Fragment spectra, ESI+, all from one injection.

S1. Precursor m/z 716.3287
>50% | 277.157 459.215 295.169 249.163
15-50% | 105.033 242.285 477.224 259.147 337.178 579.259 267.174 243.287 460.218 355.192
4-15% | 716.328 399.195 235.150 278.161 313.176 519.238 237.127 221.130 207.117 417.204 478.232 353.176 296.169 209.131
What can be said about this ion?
The ion is C37H50NO13+. Confidence 0.98. Retention time: 435 s.
Assigned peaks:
105.033 = C7H5O+
207.117 = C16H15+
237.127 = C17H17O+
242.285 = C16H36N+
249.163 = C19H21+
259.147 = C20H19+
267.174 = C19H23O+
277.157 = C20H21O+
295.169 = C20H23O2+
296.169 = C12H26NO7+
337.178 = C22H25O3+
353.176 = C22H25O4+
399.195 = C27H27O3+
417.204 = C27H29O4+
459.215 = C29H31O5+
477.224 = C29H33O6+
519.238 = C31H35O7+
579.259 = C33H39O9+
716.328 = C37H50NO13+ precursor

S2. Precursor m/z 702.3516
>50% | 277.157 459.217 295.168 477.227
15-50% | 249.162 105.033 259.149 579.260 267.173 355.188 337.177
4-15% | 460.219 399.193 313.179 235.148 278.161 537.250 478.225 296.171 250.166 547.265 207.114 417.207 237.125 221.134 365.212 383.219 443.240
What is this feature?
C37H52NO12+; most likely C37H48O12 as [M+NH4]+. No structure assigned. Confidence 0.99. Retention time: 442 s.
Assigned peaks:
105.033 = C7H5O+
235.148 = C18H19+
249.162 = C19H21+
259.149 = C20H19+
267.173 = C19H23O+
277.157 = C20H21O+
295.168 = C20H23O2+
313.179 = C20H25O3+
355.188 = C22H27O4+
365.212 = C24H29O3+
417.207 = C27H29O4+
443.240 = C26H35O6+
477.227 = C29H33O6+
478.225 = C21H36NO11+
537.250 = C31H37O8+

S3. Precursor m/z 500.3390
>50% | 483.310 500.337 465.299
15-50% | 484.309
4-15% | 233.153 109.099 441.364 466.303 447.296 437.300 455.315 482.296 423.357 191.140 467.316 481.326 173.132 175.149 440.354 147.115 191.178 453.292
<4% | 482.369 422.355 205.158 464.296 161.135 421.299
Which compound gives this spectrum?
C30H46NO5+; most likely C30H42O5 as [M+NH4]+. No structure assigned. Confidence 0.92. Retention time: 443 s.
Assigned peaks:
173.132 = C13H17+
233.153 = C15H21O2+
455.315 = C29H43O4+
465.299 = C30H41O4+
483.310 = C30H43O5+
500.337 = C30H46NO5+ precursor

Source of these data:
Source given for the study: eudicotyledons
MS platform: Maxis II q-TOF
Preparation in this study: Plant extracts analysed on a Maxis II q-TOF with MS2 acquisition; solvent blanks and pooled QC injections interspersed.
Title: Various plant parts
Accession: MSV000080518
